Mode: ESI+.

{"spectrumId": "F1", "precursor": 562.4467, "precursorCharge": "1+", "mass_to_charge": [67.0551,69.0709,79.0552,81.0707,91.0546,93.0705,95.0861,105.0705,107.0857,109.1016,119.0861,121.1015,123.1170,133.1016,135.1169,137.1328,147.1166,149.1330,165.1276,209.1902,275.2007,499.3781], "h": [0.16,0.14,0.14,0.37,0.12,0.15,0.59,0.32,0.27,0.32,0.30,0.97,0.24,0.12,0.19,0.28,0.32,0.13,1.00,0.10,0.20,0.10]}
Composition C34H60NO5+; not identified further. Likely class: Prenol lipids. Energy setting: 27.5.
Peak assignments: m/z 499.3781 C32H51O4+ (C2H9NO lost); m/z 275.2007 C18H27O2+; m/z 209.1902 C14H25O+; m/z 165.1276 C11H17O+; m/z 149.1330 C11H17+; m/z 147.1166 C11H15+; m/z 137.1328 C10H17+; m/z 135.1169 C10H15+; m/z 133.1016 C10H13+; m/z 123.1170 C9H15+; m/z 121.1015 C9H13+; m/z 119.0861 C9H11+; m/z 109.1016 C8H13+; m/z 107.0857 C8H11+; m/z 105.0705 C8H9+; m/z 95.0861 C7H11+; m/z 93.0705 C7H9+; m/z 91.0546 C7H7+; m/z 81.0707 C6H9+; m/z 79.0552 C6H7+; m/z 69.0709 C5H9+; m/z 67.0551 C5H7+

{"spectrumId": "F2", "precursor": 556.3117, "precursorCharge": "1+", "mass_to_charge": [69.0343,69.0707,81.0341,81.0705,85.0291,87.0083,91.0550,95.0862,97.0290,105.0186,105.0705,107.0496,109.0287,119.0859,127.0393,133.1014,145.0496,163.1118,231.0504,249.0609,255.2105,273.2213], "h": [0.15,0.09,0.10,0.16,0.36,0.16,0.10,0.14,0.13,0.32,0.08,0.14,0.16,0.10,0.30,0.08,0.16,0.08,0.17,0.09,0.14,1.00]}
Likely formula C28H42O10 ([M+NH4]+, ion C28H46NO10+). Energy setting: 27.5.
Possible structures for C28H42O10 [M+NH4]+ (probability): 12% CC12CCC3C(CCC4CC(OC5OC(COC(=O)CC(=O)O)C(O)C(O)C5O)CCC43C)C1CCC2=O (in silico); 88% none of these
Peak assignments: m/z 273.2213 C19H29O+; m/z 255.2105 C19H27+; m/z 249.0609 C9H13O8+; m/z 231.0504 C9H11O7+; m/z 163.1118 C11H15O+; m/z 145.0496 C6H9O4+; m/z 133.1014 C10H13+; m/z 127.0393 C6H7O3+; m/z 119.0859 C9H11+; m/z 109.0287 C6H5O2+; m/z 107.0496 C7H7O+; m/z 105.0705 C8H9+; m/z 105.0186 C3H5O4+; m/z 97.0290 C5H5O2+; m/z 95.0862 C7H11+; m/z 91.0550 C7H7+; m/z 87.0083 C3H3O3+; m/z 85.0291 C4H5O2+; m/z 81.0705 C6H9+; m/z 81.0341 C5H5O+; m/z 69.0707 C5H9+; m/z 69.0343 C4H5O+

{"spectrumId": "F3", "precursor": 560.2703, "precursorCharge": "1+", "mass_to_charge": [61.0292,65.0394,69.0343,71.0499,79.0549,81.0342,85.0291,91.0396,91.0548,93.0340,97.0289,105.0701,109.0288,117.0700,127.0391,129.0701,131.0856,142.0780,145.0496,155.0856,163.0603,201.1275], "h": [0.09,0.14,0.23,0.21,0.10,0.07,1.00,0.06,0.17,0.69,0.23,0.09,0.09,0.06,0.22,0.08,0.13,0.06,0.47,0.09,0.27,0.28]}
Likely formula C26H38O12 ([M+NH4]+, ion C26H42NO12+). Likely class: Fatty Acyls. Energy setting: 27.5.
Possible structures for C26H38O12 [M+NH4]+ (probability): 10% CC=CC#CC#CCC(C=CCCCO)OC1OC(CO)C(O)C(O)C1OC1OC(CO)C(O)C(O)C1O; 8% CC=CC#CC#CC=CC(CCCCO)OC1OC(CO)C(O)C(O)C1OC1OC(CO)C(O)C(O)C1O; 6% CC=CC#CC#CC=CCCC(CCO)OC1OC(CO)C(O)C(O)C1OC1OC(CO)C(O)C(O)C1O; 76% none of these
Peak assignments: m/z 201.1275 C14H17O+; m/z 163.0603 C6H11O5+; m/z 155.0856 C12H11+; m/z 145.0496 C6H9O4+; m/z 131.0856 C10H11+; m/z 129.0701 C10H9+; m/z 127.0391 C6H7O3+; m/z 117.0700 C9H9+; m/z 109.0288 C6H5O2+; m/z 105.0701 C8H9+; m/z 97.0289 C5H5O2+; m/z 93.0340 C6H5O+; m/z 91.0548 C7H7+; m/z 91.0396 C3H7O3+; m/z 85.0291 C4H5O2+; m/z 81.0342 C5H5O+; m/z 79.0549 C6H7+; m/z 71.0499 C4H7O+; m/z 69.0343 C4H5O+; m/z 65.0394 C5H5+; m/z 61.0292 C2H5O2+

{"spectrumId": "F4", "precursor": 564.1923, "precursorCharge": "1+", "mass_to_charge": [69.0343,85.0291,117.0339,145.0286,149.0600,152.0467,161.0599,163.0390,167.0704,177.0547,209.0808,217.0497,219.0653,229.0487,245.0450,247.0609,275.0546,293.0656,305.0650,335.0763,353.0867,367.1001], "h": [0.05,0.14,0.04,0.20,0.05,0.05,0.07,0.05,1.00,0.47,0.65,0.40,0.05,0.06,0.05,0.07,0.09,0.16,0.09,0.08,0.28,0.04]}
Likely formula C23H30O15 ([M+NH4]+, ion C23H34NO15+). Energy setting: 27.5.
Peak assignments: m/z 353.0867 C16H17O9+; m/z 293.0656 C14H13O7+; m/z 247.0609 C13H11O5+; m/z 245.0450 C13H9O5+; m/z 219.0653 C12H11O4+; m/z 217.0497 C12H9O4+; m/z 209.0808 C11H13O4+; m/z 177.0547 C10H9O3+; m/z 167.0704 C9H11O3+; m/z 163.0390 C9H7O3+; m/z 161.0599 C10H9O2+; m/z 149.0600 C9H9O2+; m/z 145.0286 C9H5O2+; m/z 117.0339 C8H5O+; m/z 85.0291 C4H5O2+; m/z 69.0343 C4H5O+

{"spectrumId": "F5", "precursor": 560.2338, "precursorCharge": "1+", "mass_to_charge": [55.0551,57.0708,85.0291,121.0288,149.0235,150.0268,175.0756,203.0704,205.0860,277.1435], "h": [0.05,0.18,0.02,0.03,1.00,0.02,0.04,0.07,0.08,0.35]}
Likely formula C25H34O13 ([M+NH4]+, ion C25H38NO13+). Energy setting: 27.5.
Peak assignments: m/z 277.1435 C16H21O4+; m/z 205.0860 C12H13O3+; m/z 203.0704 C12H11O3+; m/z 149.0235 C8H5O3+; m/z 57.0708 C4H9+; m/z 55.0551 C4H7+

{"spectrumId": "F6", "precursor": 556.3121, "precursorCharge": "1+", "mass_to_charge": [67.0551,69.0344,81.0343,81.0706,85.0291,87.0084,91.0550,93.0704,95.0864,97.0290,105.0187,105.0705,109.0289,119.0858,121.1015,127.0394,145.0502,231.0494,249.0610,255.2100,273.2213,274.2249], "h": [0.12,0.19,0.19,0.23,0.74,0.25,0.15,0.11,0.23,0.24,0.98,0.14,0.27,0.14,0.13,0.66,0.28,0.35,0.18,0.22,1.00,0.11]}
Likely formula C28H42O10 ([M+NH4]+, ion C28H46NO10+). Energy setting: 27.5.
Possible structures for C28H42O10 [M+NH4]+ (probability): 12% CC12CCC3C(CCC4CC(OC5OC(COC(=O)CC(=O)O)C(O)C(O)C5O)CCC43C)C1CCC2=O (in silico); 88% none of these
Peak assignments: m/z 273.2213 C19H29O+; m/z 249.0610 C9H13O8+; m/z 145.0502 C6H9O4+; m/z 127.0394 C6H7O3+; m/z 121.1015 C9H13+; m/z 119.0858 C9H11+; m/z 109.0289 C6H5O2+; m/z 105.0705 C8H9+; m/z 105.0187 C3H5O4+; m/z 97.0290 C5H5O2+; m/z 95.0864 C7H11+; m/z 93.0704 C7H9+; m/z 91.0550 C7H7+; m/z 87.0084 C3H3O3+; m/z 85.0291 C4H5O2+; m/z 81.0706 C6H9+; m/z 81.0343 C5H5O+; m/z 69.0344 C4H5O+; m/z 67.0551 C5H7+

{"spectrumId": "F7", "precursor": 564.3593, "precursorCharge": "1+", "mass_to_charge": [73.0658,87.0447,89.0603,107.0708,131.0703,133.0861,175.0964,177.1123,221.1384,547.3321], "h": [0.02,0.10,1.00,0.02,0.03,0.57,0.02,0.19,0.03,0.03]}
dodecaethylene glycol, C24H50O13, [M+NH4]+, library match (level 2). SMILES OCCOCCOCCOCCOCCOCCOCCOCCOCCOCCOCCOCCO. Class: Organic oxygen compounds > Organooxygen compounds. Energy setting: 27.5.
Peak assignments: m/z 547.3321 C24H51O13+ (NH3 lost); m/z 221.1384 C10H21O5+; m/z 177.1123 C8H17O4+; m/z 175.0964 C8H15O4+; m/z 133.0861 C6H13O3+; m/z 131.0703 C6H11O3+; m/z 89.0603 C4H9O2+; m/z 87.0447 C4H7O2+; m/z 73.0658 C4H9O+

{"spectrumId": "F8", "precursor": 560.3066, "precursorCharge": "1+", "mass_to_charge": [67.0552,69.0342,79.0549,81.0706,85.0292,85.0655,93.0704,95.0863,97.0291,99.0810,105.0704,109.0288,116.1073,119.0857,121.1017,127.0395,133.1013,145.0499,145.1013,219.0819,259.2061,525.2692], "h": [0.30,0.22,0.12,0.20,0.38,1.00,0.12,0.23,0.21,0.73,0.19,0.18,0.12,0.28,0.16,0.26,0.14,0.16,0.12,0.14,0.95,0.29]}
Likely formula C27H42O11 ([M+NH4]+, ion C27H46NO11+). Energy setting: 27.5.
Peak assignments: m/z 525.2692 C27H41O10+ (H2O + NH3 lost); m/z 259.2061 C18H27O+; m/z 219.0819 C16H11O+; m/z 145.1013 C11H13+; m/z 145.0499 C6H9O4+; m/z 133.1013 C10H13+; m/z 127.0395 C6H7O3+; m/z 121.1017 C9H13+; m/z 119.0857 C9H11+; m/z 109.0288 C6H5O2+; m/z 105.0704 C8H9+; m/z 99.0810 C6H11O+; m/z 97.0291 C5H5O2+; m/z 95.0863 C7H11+; m/z 93.0704 C7H9+; m/z 85.0655 C5H9O+; m/z 85.0292 C4H5O2+; m/z 81.0706 C6H9+; m/z 79.0549 C6H7+; m/z 69.0342 C4H5O+; m/z 67.0552 C5H7+

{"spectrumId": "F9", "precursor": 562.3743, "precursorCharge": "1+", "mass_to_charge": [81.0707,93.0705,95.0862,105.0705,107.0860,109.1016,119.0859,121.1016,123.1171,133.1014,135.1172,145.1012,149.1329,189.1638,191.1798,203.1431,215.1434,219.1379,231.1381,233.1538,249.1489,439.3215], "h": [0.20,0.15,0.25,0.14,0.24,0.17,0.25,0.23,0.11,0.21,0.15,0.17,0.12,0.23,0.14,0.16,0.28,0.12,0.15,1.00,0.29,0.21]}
Likely formula C32H48O7 ([M+NH4]+, ion C32H52NO7+). Energy setting: 27.5.
Peak assignments: m/z 439.3215 C29H43O3+ (C3H9NO4 lost); m/z 249.1489 C15H21O3+; m/z 233.1538 C15H21O2+; m/z 231.1381 C15H19O2+; m/z 219.1379 C14H19O2+; m/z 215.1434 C15H19O+; m/z 203.1431 C14H19O+; m/z 191.1798 C14H23+; m/z 189.1638 C14H21+; m/z 149.1329 C11H17+; m/z 145.1012 C11H13+; m/z 135.1172 C10H15+; m/z 133.1014 C10H13+; m/z 123.1171 C9H15+; m/z 121.1016 C9H13+; m/z 119.0859 C9H11+; m/z 109.1016 C8H13+; m/z 107.0860 C8H11+; m/z 105.0705 C8H9+; m/z 95.0862 C7H11+; m/z 93.0705 C7H9+; m/z 81.0707 C6H9+

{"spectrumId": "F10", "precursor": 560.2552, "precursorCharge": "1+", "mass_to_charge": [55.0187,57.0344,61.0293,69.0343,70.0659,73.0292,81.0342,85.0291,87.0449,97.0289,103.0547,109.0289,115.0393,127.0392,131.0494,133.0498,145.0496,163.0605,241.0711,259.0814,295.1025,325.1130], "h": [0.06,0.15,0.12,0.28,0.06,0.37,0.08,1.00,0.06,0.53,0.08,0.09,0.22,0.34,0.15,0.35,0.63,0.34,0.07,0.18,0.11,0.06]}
Likely formula C22H38O15 ([M+NH4]+, ion C22H42NO15+). Energy setting: 27.5.
Peak assignments: m/z 325.1130 C12H21O10+; m/z 295.1025 C11H19O9+; m/z 259.0814 C11H15O7+; m/z 241.0711 C11H13O6+; m/z 163.0605 C6H11O5+; m/z 145.0496 C6H9O4+; m/z 133.0498 C5H9O4+; m/z 131.0494 C9H7O+; m/z 127.0392 C6H7O3+; m/z 115.0393 C5H7O3+; m/z 109.0289 C6H5O2+; m/z 103.0547 C8H7+; m/z 97.0289 C5H5O2+; m/z 87.0449 C4H7O2+; m/z 85.0291 C4H5O2+; m/z 81.0342 C5H5O+; m/z 73.0292 C3H5O2+; m/z 69.0343 C4H5O+; m/z 61.0293 C2H5O2+; m/z 57.0344 C3H5O+; m/z 55.0187 C3H3O+

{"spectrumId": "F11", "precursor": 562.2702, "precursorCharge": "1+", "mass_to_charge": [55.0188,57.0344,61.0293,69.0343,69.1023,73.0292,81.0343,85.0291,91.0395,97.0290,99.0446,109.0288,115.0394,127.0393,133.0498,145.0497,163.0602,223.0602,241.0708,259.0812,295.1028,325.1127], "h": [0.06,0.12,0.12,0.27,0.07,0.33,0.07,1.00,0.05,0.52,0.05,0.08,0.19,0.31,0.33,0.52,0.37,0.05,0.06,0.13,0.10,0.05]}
Likely formula C22H40O15 ([M+NH4]+, ion C22H44NO15+). Energy setting: 27.5.
Peak assignments: m/z 325.1127 C12H21O10+; m/z 295.1028 C11H19O9+; m/z 259.0812 C11H15O7+; m/z 241.0708 C11H13O6+; m/z 223.0602 C11H11O5+; m/z 163.0602 C6H11O5+; m/z 145.0497 C6H9O4+; m/z 133.0498 C5H9O4+; m/z 127.0393 C6H7O3+; m/z 115.0394 C5H7O3+; m/z 109.0288 C6H5O2+; m/z 99.0446 C5H7O2+; m/z 97.0290 C5H5O2+; m/z 91.0395 C3H7O3+; m/z 85.0291 C4H5O2+; m/z 81.0343 C5H5O+; m/z 73.0292 C3H5O2+; m/z 69.0343 C4H5O+; m/z 61.0293 C2H5O2+; m/z 57.0344 C3H5O+; m/z 55.0188 C3H3O+

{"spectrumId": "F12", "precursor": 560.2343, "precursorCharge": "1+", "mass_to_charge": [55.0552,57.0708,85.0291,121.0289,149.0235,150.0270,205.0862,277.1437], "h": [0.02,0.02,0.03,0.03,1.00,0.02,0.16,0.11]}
Likely formula C25H34O13 ([M+NH4]+, ion C25H38NO13+). Energy setting: 27.5.
Peak assignments: m/z 277.1437 C16H21O4+; m/z 205.0862 C12H13O3+; m/z 149.0235 C8H5O3+

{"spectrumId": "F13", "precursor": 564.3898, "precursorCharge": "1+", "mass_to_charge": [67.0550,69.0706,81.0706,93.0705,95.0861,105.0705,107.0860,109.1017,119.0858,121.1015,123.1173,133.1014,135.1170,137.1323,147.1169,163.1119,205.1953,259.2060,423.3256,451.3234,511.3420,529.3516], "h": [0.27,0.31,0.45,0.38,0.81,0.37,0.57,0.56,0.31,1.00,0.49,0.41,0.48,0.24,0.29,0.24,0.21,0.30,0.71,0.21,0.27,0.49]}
Likely formula C32H50O7 ([M+NH4]+, ion C32H54NO7+). Likely class: Prenol lipids. Energy setting: 27.5.
Peak assignments: m/z 511.3420 C32H47O5+ (2 H2O + NH3 lost); m/z 423.3256 C29H43O2+ (C3H11NO5 lost); m/z 259.2060 C18H27O+; m/z 205.1953 C15H25+; m/z 163.1119 C11H15O+; m/z 147.1169 C11H15+; m/z 137.1323 C10H17+; m/z 135.1170 C10H15+; m/z 133.1014 C10H13+; m/z 123.1173 C9H15+; m/z 121.1015 C9H13+; m/z 119.0858 C9H11+; m/z 109.1017 C8H13+; m/z 107.0860 C8H11+; m/z 105.0705 C8H9+; m/z 95.0861 C7H11+; m/z 93.0705 C7H9+; m/z 81.0706 C6H9+; m/z 69.0706 C5H9+; m/z 67.0550 C5H7+

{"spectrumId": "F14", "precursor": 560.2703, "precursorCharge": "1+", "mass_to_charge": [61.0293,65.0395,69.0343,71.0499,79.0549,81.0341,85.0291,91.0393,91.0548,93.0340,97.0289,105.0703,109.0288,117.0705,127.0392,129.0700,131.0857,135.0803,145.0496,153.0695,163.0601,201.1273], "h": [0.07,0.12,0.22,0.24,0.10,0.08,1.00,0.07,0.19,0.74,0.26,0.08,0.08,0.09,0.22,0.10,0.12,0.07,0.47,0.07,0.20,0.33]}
Likely formula C26H38O12 ([M+NH4]+, ion C26H42NO12+). Likely class: Fatty Acyls. Energy setting: 27.5.
Possible structures for C26H38O12 [M+NH4]+ (probability): 10% CC=CC#CC#CCC(C=CCCCO)OC1OC(CO)C(O)C(O)C1OC1OC(CO)C(O)C(O)C1O; 8% CC=CC#CC#CC=CC(CCCCO)OC1OC(CO)C(O)C(O)C1OC1OC(CO)C(O)C(O)C1O; 6% CC=CC#CC#CC=CCCC(CCO)OC1OC(CO)C(O)C(O)C1OC1OC(CO)C(O)C(O)C1O; 76% none of these
Peak assignments: m/z 201.1273 C14H17O+; m/z 163.0601 C6H11O5+; m/z 153.0695 C12H9+; m/z 145.0496 C6H9O4+; m/z 135.0803 C9H11O+; m/z 131.0857 C10H11+; m/z 129.0700 C10H9+; m/z 127.0392 C6H7O3+; m/z 117.0705 C9H9+; m/z 109.0288 C6H5O2+; m/z 105.0703 C8H9+; m/z 97.0289 C5H5O2+; m/z 93.0340 C6H5O+; m/z 91.0548 C7H7+; m/z 91.0393 C3H7O3+; m/z 85.0291 C4H5O2+; m/z 81.0341 C5H5O+; m/z 79.0549 C6H7+; m/z 71.0499 C4H7O+; m/z 69.0343 C4H5O+; m/z 65.0395 C5H5+; m/z 61.0293 C2H5O2+

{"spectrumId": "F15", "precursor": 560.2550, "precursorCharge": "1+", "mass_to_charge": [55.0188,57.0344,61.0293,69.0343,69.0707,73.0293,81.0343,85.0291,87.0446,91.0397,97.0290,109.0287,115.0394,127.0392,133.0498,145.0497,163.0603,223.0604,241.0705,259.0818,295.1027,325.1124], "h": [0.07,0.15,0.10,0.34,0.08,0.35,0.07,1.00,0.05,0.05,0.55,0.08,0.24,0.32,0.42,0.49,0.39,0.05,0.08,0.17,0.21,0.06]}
Likely formula C22H38O15 ([M+NH4]+, ion C22H42NO15+). Energy setting: 27.5.
Peak assignments: m/z 295.1027 C11H19O9+; m/z 259.0818 C11H15O7+; m/z 241.0705 C11H13O6+; m/z 223.0604 C11H11O5+; m/z 163.0603 C6H11O5+; m/z 145.0497 C6H9O4+; m/z 133.0498 C5H9O4+; m/z 127.0392 C6H7O3+; m/z 115.0394 C5H7O3+; m/z 109.0287 C6H5O2+; m/z 97.0290 C5H5O2+; m/z 91.0397 C3H7O3+; m/z 87.0446 C4H7O2+; m/z 85.0291 C4H5O2+; m/z 81.0343 C5H5O+; m/z 73.0293 C3H5O2+; m/z 69.0707 C5H9+; m/z 69.0343 C4H5O+; m/z 61.0293 C2H5O2+; m/z 57.0344 C3H5O+; m/z 55.0188 C3H3O+

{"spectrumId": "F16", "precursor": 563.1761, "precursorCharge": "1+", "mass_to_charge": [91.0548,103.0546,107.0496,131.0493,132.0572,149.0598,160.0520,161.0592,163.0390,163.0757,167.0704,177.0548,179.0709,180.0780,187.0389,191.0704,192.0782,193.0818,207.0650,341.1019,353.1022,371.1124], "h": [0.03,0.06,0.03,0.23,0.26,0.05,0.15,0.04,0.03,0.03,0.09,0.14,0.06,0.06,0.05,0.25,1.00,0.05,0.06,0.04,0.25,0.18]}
Likely formula C27H30O13 ([M+H]+, ion C27H31O13+). Energy setting: 27.5.
Peak assignments: m/z 371.1124 C20H19O7+ (C7H12O6 lost); m/z 353.1022 C20H17O6+; m/z 207.0650 C11H11O4+; m/z 192.0782 C11H12O3+•; m/z 191.0704 C11H11O3+; m/z 187.0389 C11H7O3+; m/z 179.0709 C10H11O3+; m/z 177.0548 C10H9O3+; m/z 167.0704 C9H11O3+; m/z 160.0520 C10H8O2+•; m/z 149.0598 C9H9O2+; m/z 132.0572 C9H8O+•; m/z 131.0493 C9H7O+; m/z 103.0546 C8H7+

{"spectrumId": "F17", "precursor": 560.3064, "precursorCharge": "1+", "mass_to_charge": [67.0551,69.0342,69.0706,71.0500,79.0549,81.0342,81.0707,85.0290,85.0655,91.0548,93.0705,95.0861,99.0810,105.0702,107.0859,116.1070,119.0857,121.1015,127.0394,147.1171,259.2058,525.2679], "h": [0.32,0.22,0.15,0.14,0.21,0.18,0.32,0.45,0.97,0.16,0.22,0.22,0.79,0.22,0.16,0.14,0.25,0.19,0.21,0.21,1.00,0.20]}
Likely formula C27H42O11 ([M+NH4]+, ion C27H46NO11+). Energy setting: 27.5.
Peak assignments: m/z 259.2058 C18H27O+; m/z 147.1171 C11H15+; m/z 127.0394 C6H7O3+; m/z 121.1015 C9H13+; m/z 119.0857 C9H11+; m/z 107.0859 C8H11+; m/z 105.0702 C8H9+; m/z 99.0810 C6H11O+; m/z 95.0861 C7H11+; m/z 93.0705 C7H9+; m/z 91.0548 C7H7+; m/z 85.0655 C5H9O+; m/z 85.0290 C4H5O2+; m/z 81.0707 C6H9+; m/z 81.0342 C5H5O+; m/z 79.0549 C6H7+; m/z 71.0500 C4H7O+; m/z 69.0706 C5H9+; m/z 69.0342 C4H5O+; m/z 67.0551 C5H7+

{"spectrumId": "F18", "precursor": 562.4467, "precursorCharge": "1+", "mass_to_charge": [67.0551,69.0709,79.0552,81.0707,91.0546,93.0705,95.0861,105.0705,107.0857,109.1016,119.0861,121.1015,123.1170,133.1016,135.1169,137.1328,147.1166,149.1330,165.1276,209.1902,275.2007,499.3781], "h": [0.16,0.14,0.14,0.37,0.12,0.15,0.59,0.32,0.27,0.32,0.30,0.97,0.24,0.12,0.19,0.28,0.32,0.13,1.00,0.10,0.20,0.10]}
Composition C34H60NO5+; not identified further. Likely class: Prenol lipids. Energy setting: 27.5.
Peak assignments: m/z 499.3781 C32H51O4+ (C2H9NO lost); m/z 275.2007 C18H27O2+; m/z 209.1902 C14H25O+; m/z 165.1276 C11H17O+; m/z 149.1330 C11H17+; m/z 147.1166 C11H15+; m/z 137.1328 C10H17+; m/z 135.1169 C10H15+; m/z 133.1016 C10H13+; m/z 123.1170 C9H15+; m/z 121.1015 C9H13+; m/z 119.0861 C9H11+; m/z 109.1016 C8H13+; m/z 107.0857 C8H11+; m/z 105.0705 C8H9+; m/z 95.0861 C7H11+; m/z 93.0705 C7H9+; m/z 91.0546 C7H7+; m/z 81.0707 C6H9+; m/z 79.0552 C6H7+; m/z 69.0709 C5H9+; m/z 67.0551 C5H7+

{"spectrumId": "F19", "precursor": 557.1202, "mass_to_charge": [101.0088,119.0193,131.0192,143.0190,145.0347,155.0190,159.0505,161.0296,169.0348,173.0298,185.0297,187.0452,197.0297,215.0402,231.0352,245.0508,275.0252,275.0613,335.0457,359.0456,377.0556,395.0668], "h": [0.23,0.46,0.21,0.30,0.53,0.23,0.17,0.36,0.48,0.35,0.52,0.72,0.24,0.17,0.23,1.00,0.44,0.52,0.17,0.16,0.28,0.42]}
Unassigned. Energy setting: 27.5.

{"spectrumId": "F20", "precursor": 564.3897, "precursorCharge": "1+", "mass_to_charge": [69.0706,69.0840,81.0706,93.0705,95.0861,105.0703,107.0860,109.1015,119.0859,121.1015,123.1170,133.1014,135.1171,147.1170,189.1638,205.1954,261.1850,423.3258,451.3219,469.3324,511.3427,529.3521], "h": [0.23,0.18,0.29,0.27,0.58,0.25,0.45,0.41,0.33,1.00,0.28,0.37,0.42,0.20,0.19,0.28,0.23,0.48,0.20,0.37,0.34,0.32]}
Likely formula C32H50O7 ([M+NH4]+, ion C32H54NO7+). Likely class: Prenol lipids. Energy setting: 27.5.
Peak assignments: m/z 529.3521 C32H49O6+ (H2O + NH3 lost); m/z 511.3427 C32H47O5+ (2 H2O + NH3 lost); m/z 469.3324 C30H45O4+ (C2H9NO3 lost); m/z 451.3219 C30H43O3+ (C2H11NO4 lost); m/z 423.3258 C29H43O2+ (C3H11NO5 lost); m/z 261.1850 C17H25O2+; m/z 205.1954 C15H25+; m/z 189.1638 C14H21+; m/z 147.1170 C11H15+; m/z 135.1171 C10H15+; m/z 133.1014 C10H13+; m/z 123.1170 C9H15+; m/z 121.1015 C9H13+; m/z 119.0859 C9H11+; m/z 109.1015 C8H13+; m/z 107.0860 C8H11+; m/z 105.0703 C8H9+; m/z 95.0861 C7H11+; m/z 93.0705 C7H9+; m/z 81.0706 C6H9+; m/z 69.0706 C5H9+

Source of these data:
Species named by the depositors: Platycodon grandiflorus
Instrument: Q Exactive
Title: Reference metabolome of Platycodon grandiflorus, several tissues, redundant spectra removed
